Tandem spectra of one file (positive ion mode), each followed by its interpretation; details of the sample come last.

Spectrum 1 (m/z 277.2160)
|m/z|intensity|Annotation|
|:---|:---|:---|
|67.0552|6|C5H7+|
|69.0705|5|C5H9+|
|71.0862|5|C5H11+|
|79.0549|10|C6H7+|
|81.0706|12|C6H9+|
|83.0861|6|C6H11+|
|93.0704|21|C7H9+|
|95.0860|9|C7H11+|
|99.0808|5|C6H11O+|
|107.0859|17|C8H11+|
|121.1015|16|C9H13+|
|135.1169|24|C10H15+|
|136.0519|12|C8H8O2+•|
|137.0599|42||
|145.0649|22|C10H9O+|
|149.1327|7|C11H17+|
|151.0755|100|C9H11O2+|
|163.0752|13|C10H11O2+|
|177.0911|55|C11H13O2+|
|179.1431|6|C12H19O+ loss of C6H10O|
|262.1924|7||
|277.2163|43|C18H29O2+ precursor|
Composition C18H29O2+; not identified further. Retention 327 s.

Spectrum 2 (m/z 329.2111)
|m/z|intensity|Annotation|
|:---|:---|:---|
|67.0550|2||
|69.0706|9|C5H9+|
|71.0863|11|C5H11+|
|79.0548|6|C6H7+|
|81.0705|5|C6H9+|
|93.0705|14|C7H9+|
|95.0860|3||
|97.0652|4|C6H9O+|
|99.0807|7|C6H11O+|
|107.0859|10|C8H11+|
|135.1169|26|C10H15+|
|137.0598|100||
|163.0757|4||
|177.0916|3||
|187.0754|2||
|189.0910|4||
|193.1597|2||
|329.2100|12|C21H29O3+ precursor|
Composition C21H29O3+; not identified further. Retention 327 s.

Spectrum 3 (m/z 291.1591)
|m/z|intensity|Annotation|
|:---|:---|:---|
|71.0862|37|C5H11+|
|95.0860|3||
|99.0809|30|C6H11O+|
|137.0598|5||
|141.0910|10|C8H13O2+|
|143.0492|8|C10H7O+|
|145.0285|15|C9H5O2+|
|145.0649|2||
|151.0754|4||
|157.0649|2||
|171.0438|2||
|175.0755|4|C11H11O2+|
|177.0547|100|C10H9O3+|
|203.0703|8|C12H11O3+ loss of C5H12O|
|241.1223|11|C16H17O2+ loss of CH6O2|
|273.1485|11|C17H21O3+ loss of H2O|
|291.1590|74|C17H23O4+ precursor|
Composition C17H23O4+; not identified further. Retention 327 s.

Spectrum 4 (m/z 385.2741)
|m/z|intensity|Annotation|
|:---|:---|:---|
|69.0706|16|C5H9+|
|81.0706|22|C6H9+|
|95.0862|21|C7H11+|
|105.0704|15|C8H9+|
|107.0860|19|C8H11+|
|109.1017|35|C8H13+|
|119.0859|16|C9H11+|
|121.1014|15|C9H13+|
|123.0808|70|C8H11O+|
|123.1171|18|C9H15+|
|131.0859|14|C10H11+|
|137.0597|100||
|147.1169|21|C11H15+|
|149.1328|16|C11H17+|
|159.1172|14|C12H15+|
|181.0862|22|C10H13O3+|
|189.1640|17|C14H21+|
|253.1952|17|C19H25+|
|329.2114|17|C21H29O3+ loss of C4H8|
|339.2677|21|C24H35O+ loss of CH2O2|
|367.2643|26|C25H35O2+ loss of H2O|
|385.2760|82|C25H37O3+ precursor|
Composition C25H37O3+; not identified further. Retention 327 s.

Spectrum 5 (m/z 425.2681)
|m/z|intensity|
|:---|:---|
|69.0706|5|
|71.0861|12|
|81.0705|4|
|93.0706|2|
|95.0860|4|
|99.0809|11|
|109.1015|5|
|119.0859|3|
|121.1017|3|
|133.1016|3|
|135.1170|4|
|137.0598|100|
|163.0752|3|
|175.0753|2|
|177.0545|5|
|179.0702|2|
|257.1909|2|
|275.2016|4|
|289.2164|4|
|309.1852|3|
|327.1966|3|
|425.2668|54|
No confident match or formula. Retention 328 s.

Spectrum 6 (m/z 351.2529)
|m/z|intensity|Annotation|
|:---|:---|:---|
|57.0708|8|C4H9+|
|71.0862|18|C5H11+|
|81.0707|10|C6H9+|
|85.1020|12|C6H13+|
|95.0863|11|C7H11+|
|103.0549|6|C8H7+|
|109.1015|4||
|121.1021|3||
|124.0527|6||
|131.0493|76|C9H7O+|
|137.0598|100||
|138.0630|13||
|150.0676|25|C9H10O2+•|
|151.0708|19||
|155.1430|16|C10H19O+|
|163.0753|71|C10H11O2+|
|177.0549|6|C10H9O3+|
|177.0916|7|C11H13O2+|
|178.0594|11||
|205.0863|5||
|206.0909|6||
|333.2384|12||
C21H35O4+; most likely C21H34O4 as [M+H]+. No structure assigned. Class: Phenols. Retention 328 s.
Possible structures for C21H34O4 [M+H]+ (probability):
- CCCCCCCCCC(=O)CC(O)CCc1ccc(O)c(OC)c1 (in silico): 0.16
- other: 0.84

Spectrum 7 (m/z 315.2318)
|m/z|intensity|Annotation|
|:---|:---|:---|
|55.0550|8|C4H7+|
|69.0706|7|C5H9+|
|83.0861|11|C6H11+|
|97.1016|7|C7H13+|
|131.0492|10|C9H7O+|
|137.0597|23||
|143.0492|14|C10H7O+|
|145.0648|6|C10H9O+|
|151.0754|7|C9H11O2+|
|157.0649|13|C11H9O+|
|163.0753|49|C10H11O2+|
|171.0804|17|C12H11O+|
|175.0754|48|C11H11O2+|
|177.0547|5||
|177.0909|10|C11H13O2+|
|185.0960|14|C13H13O+|
|189.0910|57|C12H13O2+|
|203.1066|37|C13H15O2+|
|217.1223|19|C14H17O2+ loss of C7H14|
|231.1381|5|C15H19O2+ loss of C6H12|
|283.2053|4|C20H27O+ loss of CH4O|
|315.2317|100|C21H31O2+ precursor|
Level 3: related to the [M+H-2H2O]+ ion of 6-Gingerol, CCCCCC(O)CC(=O)CCc1ccc(O)c(OC)c1, with +C4H8 (+56.0626 Da). Ion formula C21H31O2+. Retention 329 s.

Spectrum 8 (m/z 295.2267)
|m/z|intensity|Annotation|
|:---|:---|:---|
|67.0550|32|C5H7+|
|69.0705|31|C5H9+|
|71.0862|18|C5H11+|
|79.0550|30|C6H7+|
|81.0342|20|C5H5O+|
|81.0706|40|C6H9+|
|91.0549|18|C7H7+|
|93.0705|33|C7H9+|
|95.0496|35|C6H7O+|
|95.0860|22|C7H11+|
|105.0704|27|C8H9+|
|107.0861|29|C8H11+|
|109.1015|27|C8H13+|
|119.0859|19|C9H11+|
|121.1015|18|C9H13+|
|133.1012|18|C10H13+|
|137.0599|48||
|147.1170|18|C11H15+|
|151.1118|61|C10H15O+|
|161.1326|26|C12H17+|
|236.9846|25||
|277.2169|100|C18H29O2+ loss of H2O|
C18H31O3+; most likely C18H30O3 as [M+H]+. No structure assigned. Class: Fatty Acyls. Retention 329 s.

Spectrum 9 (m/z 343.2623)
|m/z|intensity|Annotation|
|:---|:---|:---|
|67.0549|9|C5H7+|
|69.0707|12|C5H9+|
|81.0706|15|C6H9+|
|83.0862|14|C6H11+|
|95.0860|12|C7H11+|
|97.1015|9|C7H13+|
|109.1015|14|C8H13+|
|131.0496|13|C9H7O+|
|137.0599|52||
|145.0650|20|C10H9O+|
|151.0752|12|C9H11O2+|
|153.0548|8||
|163.0754|100|C10H11O2+|
|177.0912|85|C11H13O2+|
|179.0710|19||
|189.0909|13|C12H13O2+|
|191.1063|24|C12H15O2+|
|199.1129|7|C14H15O+|
|203.1068|22|C13H15O2+|
|217.1225|10|C14H17O2+|
|231.1378|10|C15H19O2+|
|343.2638|43|C23H35O2+ precursor|
Composition C23H35O2+; not identified further. Retention 329 s.
Possible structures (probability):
- CCCCCCCCCCCC(O)CC(=O)CCc1ccc(O)c(OC)c1 as [M+H-2H2O]+: 0.08
- CCCCC=CCCCCCCCC(=O)CCc1ccc(O)c(OC)c1 as [M+H-H2O]+ (in silico): 0.03
- other: 0.89

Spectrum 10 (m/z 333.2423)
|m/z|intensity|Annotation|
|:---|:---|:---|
|83.0861|3||
|117.0701|5|C9H9+|
|137.0598|46||
|145.0648|40|C10H9O+|
|162.0675|8||
|163.0752|3||
|177.0910|100|C11H13O2+|
|189.0909|2||
|197.1901|2||
|315.2317|3||
[M+H-H2O]+ of 10-Gingerol (C21H34O4); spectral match. CCCCCCCCCC(O)CC(=O)CCc1ccc(O)c(OC)c1 Chain isomers are possible. Class: Benzenoids > Phenols. Retention 331 s.

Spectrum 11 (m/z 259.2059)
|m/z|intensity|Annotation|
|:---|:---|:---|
|81.0705|9|C6H9+|
|95.0860|14|C7H11+|
|105.0703|12|C8H9+|
|107.0859|10|C8H11+|
|109.1016|12|C8H13+|
|119.0858|11|C9H11+|
|121.1015|9|C9H13+|
|133.1012|11|C10H13+|
|135.1169|7|C10H15+|
|137.1326|11|C10H17+|
|145.1012|15|C11H13+|
|147.1171|9|C11H15+|
|159.1169|11|C12H15+|
|161.1325|8|C12H17+ loss of C6H10O|
|163.1116|7|C11H15O+ loss of C7H12|
|171.1170|10|C13H15+ loss of C5H12O|
|185.1325|12|C14H17+ loss of C4H10O|
|199.1484|8|C15H19+ loss of C3H8O|
|201.1639|19|C15H21+ loss of C3H6O|
|215.1795|19|C16H23+ loss of C2H4O|
|241.1951|28|C18H25+ loss of H2O|
|259.2059|100|C18H27O+ precursor|
Composition C18H27O+; not identified further. Retention 331 s.

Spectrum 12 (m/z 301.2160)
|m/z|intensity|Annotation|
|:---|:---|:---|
|81.0704|10|C6H9+|
|95.0860|19|C7H11+|
|105.0702|10|C8H9+|
|107.0859|16|C8H11+|
|109.1015|18|C8H13+|
|119.0857|34|C9H11+|
|121.1013|16|C9H13+|
|133.1012|15|C10H13+|
|135.1169|17|C10H15+|
|147.1168|10|C11H15+|
|149.1325|13|C11H17+|
|153.0910|13|C9H13O2+|
|159.1168|10|C12H15+|
|189.1638|44|C14H21+|
|191.1066|10|C12H15O2+|
|205.1223|15|C13H17O2+ loss of C7H12|
|215.1794|46|C16H23+ loss of C4H6O2|
|219.1378|12|C14H19O2+ loss of C6H10|
|231.1378|12|C15H19O2+ loss of C5H10|
|245.1535|13|C16H21O2+ loss of C4H8|
|283.2055|11|C20H27O+ loss of H2O|
|301.2160|100|C20H29O2+ precursor|
Composition C20H29O2+; not identified further. Retention 331 s.

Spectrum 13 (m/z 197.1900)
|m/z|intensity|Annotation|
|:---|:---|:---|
|55.0551|28|C4H7+|
|57.0707|9|C4H9+|
|67.0550|21|C5H7+|
|69.0706|18|C5H9+|
|71.0498|12|C4H7O+|
|71.0863|3||
|81.0705|54|C6H9+|
|83.0862|64|C6H11+|
|85.0656|3||
|85.1020|3||
|95.0861|100|C7H11+|
|97.1017|36|C7H13+|
|99.0808|3||
|101.0966|3||
|109.1016|65|C8H13+ loss of C5H12O|
|111.1174|2||
|113.0964|2||
|115.1121|4|C7H15O+ loss of C6H10|
|123.1171|27|C9H15+ loss of C4H10O|
|137.1325|5|C10H17+ loss of C3H8O|
|179.1795|15|C13H23+ loss of H2O|
|197.1902|5|C13H25O+ precursor|
Composition C13H25O+; not identified further. Retention 332 s.

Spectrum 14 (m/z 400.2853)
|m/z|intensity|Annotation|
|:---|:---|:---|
|81.0705|4|C6H9+|
|95.0862|7|C7H11+|
|109.1019|5|C8H13+|
|119.0862|2||
|123.1171|4|C9H15+|
|134.0969|2||
|137.0598|11||
|138.0636|3||
|150.0677|4||
|163.1486|3||
|180.1021|80|C10H14NO2+|
|194.1178|8|C11H16NO2+|
|207.1749|3||
|208.0969|4|C11H14NO3+|
|215.1807|2||
|220.1341|3||
|252.0295|4||
|258.1499|3||
|354.2793|83|C24H36NO+ loss of CH2O2|
|372.2896|9|C24H38NO2+ loss of CO|
|382.2752|24|C25H36NO2+ loss of H2O|
|400.2864|100|C25H38NO3+ precursor|
Tentative composition C25H38NO3+. Retention 332 s.

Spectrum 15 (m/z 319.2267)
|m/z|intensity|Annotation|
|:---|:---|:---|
|81.0705|19|C6H9+|
|95.0860|37|C7H11+|
|99.0445|21|C5H7O2+|
|105.0703|17|C8H9+|
|107.0859|21|C8H11+|
|109.1015|27|C8H13+|
|119.0858|35|C9H11+|
|121.1013|18|C9H13+|
|123.1170|16|C9H15+|
|133.1013|23|C10H13+|
|135.1170|18|C10H15+|
|147.1168|16|C11H15+|
|149.1325|23|C11H17+|
|189.1638|46|C14H21+|
|191.1066|20|C12H15O2+|
|205.1224|28|C13H17O2+|
|215.1795|35|C16H23+|
|219.1378|20|C14H19O2+|
|231.1380|16|C15H19O2+ loss of C5H12O|
|245.1535|16|C16H21O2+ loss of C4H10O|
|301.2161|100|C20H29O2+ loss of H2O|
|319.2265|89|C20H31O3+ precursor|
Composition C20H31O3+; not identified further. Retention 333 s.

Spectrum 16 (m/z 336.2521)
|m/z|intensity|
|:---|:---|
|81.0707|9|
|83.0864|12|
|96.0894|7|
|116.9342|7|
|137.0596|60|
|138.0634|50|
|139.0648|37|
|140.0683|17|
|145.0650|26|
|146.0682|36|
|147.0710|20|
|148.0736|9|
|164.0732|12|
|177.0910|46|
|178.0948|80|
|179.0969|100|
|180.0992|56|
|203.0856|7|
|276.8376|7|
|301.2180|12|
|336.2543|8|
Unknown. Retention 333 s.

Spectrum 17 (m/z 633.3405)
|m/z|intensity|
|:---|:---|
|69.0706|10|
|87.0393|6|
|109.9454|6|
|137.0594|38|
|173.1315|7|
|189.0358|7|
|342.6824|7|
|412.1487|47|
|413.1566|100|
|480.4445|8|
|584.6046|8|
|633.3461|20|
No annotation. Retention 334 s.

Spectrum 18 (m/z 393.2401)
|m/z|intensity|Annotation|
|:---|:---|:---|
|57.0707|23|C4H9+|
|67.0550|7|C5H7+|
|69.0706|8|C5H9+|
|71.0862|22|C5H11+|
|81.0705|12|C6H9+|
|83.0861|12|C6H11+|
|85.1018|15|C6H13+|
|95.0860|22|C7H11+|
|97.1017|6|C7H13+|
|98.9847|27|H4O4P+|
|109.1014|9|C8H13+|
|111.1175|3||
|123.1171|5|C9H15+|
|137.0601|3||
|137.1330|3||
|155.0104|100|C3H8O5P+|
|239.2373|7|C16H31O+|
Composition C19H38O6P+; not identified further. Class: Glycerophospholipids. Retention 335 s.
Possible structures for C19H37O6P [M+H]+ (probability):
- CPA(16:0/0:0), CCCCCCCCCCCCCCCC(=O)OCC1COP(=O)(O)O1: 0.30
- other: 0.70

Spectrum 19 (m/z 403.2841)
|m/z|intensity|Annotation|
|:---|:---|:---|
|69.0706|19|C5H9+|
|81.0705|21|C6H9+|
|93.0705|15|C7H9+|
|95.0860|24|C7H11+|
|105.0706|16|C8H9+|
|107.0857|15|C8H11+|
|109.1014|22|C8H13+|
|123.0806|100|C8H11O+|
|135.1177|15|C10H15+|
|137.0597|73||
|147.1172|16|C11H15+|
|149.1318|16|C11H17+|
|151.0750|15|C9H11O2+|
|153.0547|16|C8H9O3+|
|163.0758|16|C10H11O2+|
|179.0709|20|C10H11O3+|
|181.0858|24|C10H13O3+|
|203.1799|35|C15H23+|
|259.1669|21||
|367.2637|19|C25H35O2+ loss of 2 H2O|
|385.2743|47|C25H37O3+ loss of H2O|
|403.2863|20|C25H39O4+ precursor|
Composition C25H39O4+; not identified further. Retention 336 s.

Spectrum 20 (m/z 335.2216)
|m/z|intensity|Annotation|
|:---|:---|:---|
|81.0705|3||
|95.0860|2||
|121.0650|2||
|136.0519|2||
|146.0728|3||
|151.0754|100|C9H11O2+|
|177.0910|79|C11H13O2+|
|191.1067|16|C12H15O2+|
|205.1223|3||
|275.2004|13|C18H27O2+ loss of C2H4O2|
Composition C20H31O4+; not identified further. Retention 340 s.

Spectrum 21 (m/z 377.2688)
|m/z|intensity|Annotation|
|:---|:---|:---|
|55.0551|3||
|57.0708|3||
|67.0549|7|C5H7+|
|69.0706|3||
|81.0705|16|C6H9+|
|83.0861|15|C6H11+|
|95.0860|34|C7H11+|
|97.1016|8|C7H13+|
|107.0861|4||
|109.1015|26|C8H13+|
|121.1014|5|C9H13+|
|123.1171|9|C9H15+|
|131.0494|23|C9H7O+|
|137.0598|100||
|163.0754|36|C10H11O2+|
|163.1483|4|C12H19+|
|165.1634|7|C12H21+|
|177.0911|13|C11H13O2+|
|179.1797|4||
|181.1589|3||
|183.1747|5|C12H23O+|
|197.1898|6|C13H25O+|
Composition C23H37O4+; not identified further. Retention 340 s.

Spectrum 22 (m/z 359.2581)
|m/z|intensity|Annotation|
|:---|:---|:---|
|67.0550|3||
|81.0705|6|C6H9+|
|83.0861|4||
|95.0860|11|C7H11+|
|109.1015|8|C8H13+|
|117.0701|5|C9H9+|
|121.1012|3||
|131.0493|16|C9H7O+|
|137.0598|78||
|145.0648|38|C10H9O+|
|151.0750|2||
|162.0677|6||
|163.0754|18|C10H11O2+|
|165.1637|2||
|175.0757|2||
|177.0911|100|C11H13O2+|
|189.0911|3||
|191.1795|2||
|215.1068|3||
|223.2057|2||
|341.2473|4||
|359.2573|5|C23H35O3+ precursor|
Composition C23H35O3+; not identified further. Retention 341 s.

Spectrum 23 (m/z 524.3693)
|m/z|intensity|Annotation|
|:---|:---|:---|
|60.0815|6|C3H10N+|
|86.0970|16|C5H12N+|
|104.1074|81|C5H14NO+|
|125.0001|6|C2H6O4P+|
|137.0599|4||
|138.0638|2||
|184.0733|100|C5H15NO4P+|
|322.2522|3||
|341.3053|3||
|392.3295|2||
|460.3942|25||
|506.3624|9|C26H53NO6P+ loss of H2O|
|524.3683|16|C26H55NO7P+ precursor|
Lipid: LPC 18:0 (C26H54NO7P, [M+H]+). Retention 342 s.

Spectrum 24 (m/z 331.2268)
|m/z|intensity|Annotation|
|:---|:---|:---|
|57.0707|56|C4H9+|
|67.0550|15|C5H7+|
|69.0706|7|C5H9+|
|71.0862|100|C5H11+|
|81.0705|57|C6H9+|
|83.0861|3||
|85.1018|61|C6H13+|
|95.0860|65|C7H11+|
|97.1016|2||
|137.0598|7||
|137.1326|12|C10H17+|
|145.0648|5|C10H9O+|
|155.1431|67|C10H19O+|
|163.0754|2||
|175.0756|5|C11H11O2+|
|177.0911|47|C11H13O2+|
|191.1068|2||
|313.2166|2||
|331.2265|14|C21H31O3+ precursor|
Composition C21H31O3+; not identified further. Retention 342 s.

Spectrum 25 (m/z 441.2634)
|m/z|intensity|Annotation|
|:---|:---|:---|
|71.0863|18|C5H11+|
|81.0705|5|C6H9+|
|99.0809|14|C6H11O+|
|109.0650|2||
|131.0856|2||
|137.0598|100||
|147.1167|2||
|149.0963|6|C10H13O+|
|163.0753|4|C10H11O2+|
|165.1278|3||
|179.0703|12|C10H11O3+|
|189.1274|3||
|207.1381|4|C13H19O2+|
|245.1171|4||
|245.1898|3||
|263.2006|3||
|325.1795|9|C21H25O3+|
|343.1913|3||
|423.2529|7|C27H35O4+ loss of H2O|
|441.2598|6|C27H37O5+ precursor|
Tentative composition C27H37O5+. Retention 343 s.

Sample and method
Species named by the depositors: Homo sapiens
Mass spectrometer: Q Exactive
Material: food: ginger
Extract: methanol-water (1:1)
Method: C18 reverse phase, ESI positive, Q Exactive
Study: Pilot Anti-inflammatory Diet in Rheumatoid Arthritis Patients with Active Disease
Keywords: rheumatoid arthritis, diet
